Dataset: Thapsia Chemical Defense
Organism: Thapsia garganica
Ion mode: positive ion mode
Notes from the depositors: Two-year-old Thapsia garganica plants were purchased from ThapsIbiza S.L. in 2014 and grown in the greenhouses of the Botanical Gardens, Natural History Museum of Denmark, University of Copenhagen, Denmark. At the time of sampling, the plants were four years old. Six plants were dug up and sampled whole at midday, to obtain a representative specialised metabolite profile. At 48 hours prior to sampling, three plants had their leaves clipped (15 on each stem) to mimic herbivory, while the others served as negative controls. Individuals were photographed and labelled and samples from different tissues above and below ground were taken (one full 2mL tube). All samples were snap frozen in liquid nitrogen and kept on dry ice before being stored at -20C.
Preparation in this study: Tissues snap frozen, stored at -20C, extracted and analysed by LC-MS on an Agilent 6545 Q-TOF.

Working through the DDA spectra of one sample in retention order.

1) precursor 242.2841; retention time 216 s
41.0431 [7] 43.0543 [100](C3H7+ loss of C13H29N) 57.0702 [13](C4H9+ loss of C12H27N) 168.0868 [25]
Which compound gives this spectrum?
Ion formula C16H36N+; adduct and structure open. Class: Organonitrogen compounds.

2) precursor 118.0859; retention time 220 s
58.0650 [100](C3H8N+ loss of C2H4O2) 59.0725 [60] 70.0275 [4](C3H4NO+ loss of C2H8O) 118.0855 [39](C5H12NO2+ precursor)
Best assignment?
Ion formula C5H12NO2+; adduct and structure open.

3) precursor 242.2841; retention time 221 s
43.0533 [66](C3H7+ loss of C13H29N) 57.0694 [100](C4H9+ loss of C12H27N) 71.0851 [98](C5H11+ loss of C11H25N) 85.1008 [35](C6H13+ loss of C10H23N) 113.0966 [39] 116.9724 [34] 191.7723 [7] 242.2857 [24](C16H36N+ precursor)
Best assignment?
Ion formula C16H36N+; adduct and structure open. Class: Organonitrogen compounds.

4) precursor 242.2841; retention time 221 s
41.0372 [51] 43.0540 [71](C3H7+ loss of C13H29N) 57.0702 [100](C4H9+ loss of C12H27N) 116.0729 [4]
Identity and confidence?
Ion formula C16H36N+; adduct and structure open.

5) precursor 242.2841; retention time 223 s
43.0533 [8](C3H7+ loss of C13H29N) 57.0689 [23](C4H9+ loss of C12H27N) 71.0851 [19](C5H11+ loss of C11H25N) 85.0992 [6] 85.1093 [2] 124.0957 [2] 201.8573 [9] 201.9855 [1] 242.2846 [100](C16H36N+ precursor)
What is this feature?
Ion formula C16H36N+; adduct and structure open. Class: Organonitrogen compounds.

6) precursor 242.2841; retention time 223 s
43.0538 [100](C3H7+ loss of C13H29N) 55.0516 [44] 57.0696 [84](C4H9+ loss of C12H27N) 67.0523 [12] 83.0846 [38](C6H11+ loss of C10H25N)
What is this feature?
Ion formula C16H36N+; adduct and structure open.

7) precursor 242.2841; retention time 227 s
43.0541 [100](C3H7+ loss of C13H29N) 57.0684 [24] 71.0849 [22](C5H11+ loss of C11H25N) 115.9782 [18]
Annotation?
Ion formula C16H36N+; adduct and structure open.

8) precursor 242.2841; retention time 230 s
43.0533 [20](C3H7+ loss of C13H29N) 57.0695 [100](C4H9+ loss of C12H27N) 58.0711 [7] 69.0706 [14](C5H9+ loss of C11H27N) 71.0858 [43](C5H11+ loss of C11H25N) 74.9352 [32] 85.1018 [31](C6H13+ loss of C10H23N)
Identity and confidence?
Ion formula C16H36N+; adduct and structure open.

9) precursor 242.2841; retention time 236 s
57.0694 [22](C4H9+ loss of C12H27N) 71.0852 [16](C5H11+ loss of C11H25N) 84.1172 [1] 85.1019 [3](C6H13+ loss of C10H23N) 212.9474 [11] 212.9814 [1] 242.2845 [100](C16H36N+ precursor)
Which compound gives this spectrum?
Ion formula C16H36N+; adduct and structure open. Class: Organonitrogen compounds.

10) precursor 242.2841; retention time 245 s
43.0531 [61](C3H7+ loss of C13H29N) 57.0696 [100](C4H9+ loss of C12H27N) 85.1012 [68](C6H13+ loss of C10H23N) 139.1117 [11] 230.1966 [12]
What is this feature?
Ion formula C16H36N+; adduct and structure open. Class: Organonitrogen compounds.

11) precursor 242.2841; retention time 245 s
41.0384 [9](C3H5+) 43.0533 [57](C3H7+ loss of C13H29N) 57.0694 [100](C4H9+ loss of C12H27N) 112.9775 [32] 116.9980 [13]
Annotation?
Ion formula C16H36N+; adduct and structure open. Class: Organonitrogen compounds.

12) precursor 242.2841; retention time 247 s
57.0687 [63](C4H9+ loss of C12H27N) 71.0867 [6] 85.0999 [8](C6H13+ loss of C10H23N) 160.9856 [15] 198.8762 [5] 242.2836 [100](C16H36N+ precursor)
Identity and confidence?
Ion formula C16H36N+; adduct and structure open. Class: Organonitrogen compounds.

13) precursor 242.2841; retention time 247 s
43.0534 [100](C3H7+ loss of C13H29N) 57.0684 [22] 69.0685 [21] 71.0847 [52](C5H11+ loss of C11H25N) 98.9725 [5]
What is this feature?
Ion formula C16H36N+; adduct and structure open.

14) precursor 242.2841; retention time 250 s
57.0689 [15](C4H9+ loss of C12H27N) 71.0853 [21](C5H11+ loss of C11H25N) 75.8798 [3] 242.2844 [100](C16H36N+ precursor)
Best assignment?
Ion formula C16H36N+; adduct and structure open.

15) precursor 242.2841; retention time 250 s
41.0378 [78](C3H5+) 43.0533 [100](C3H7+ loss of C13H29N) 57.0693 [99](C4H9+ loss of C12H27N) 71.0861 [55](C5H11+ loss of C11H25N) 85.0996 [62] 131.1682 [19]
What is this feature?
Ion formula C16H36N+; adduct and structure open. Class: Organonitrogen compounds.

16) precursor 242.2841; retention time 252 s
41.0389 [36](C3H5+) 41.0561 [6] 43.0534 [100](C3H7+ loss of C13H29N) 108.0421 [16]
Best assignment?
Ion formula C16H36N+; adduct and structure open. Class: Organonitrogen compounds.

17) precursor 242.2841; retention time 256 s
43.0532 [66](C3H7+ loss of C13H29N) 50.0055 [8] 55.0541 [31](C4H7+ loss of C12H29N) 57.0694 [81](C4H9+ loss of C12H27N) 71.0846 [100](C5H11+ loss of C11H25N) 83.0850 [34](C6H11+ loss of C10H25N) 83.1021 [6] 85.0997 [28](C6H13+ loss of C10H23N) 160.9890 [21]
What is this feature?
Ion formula C16H36N+; adduct and structure open.

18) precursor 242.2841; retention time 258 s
43.0538 [5](C3H7+ loss of C13H29N) 57.0694 [25](C4H9+ loss of C12H27N) 85.0995 [11] 242.2839 [100](C16H36N+ precursor)
Identity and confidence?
Ion formula C16H36N+; adduct and structure open.
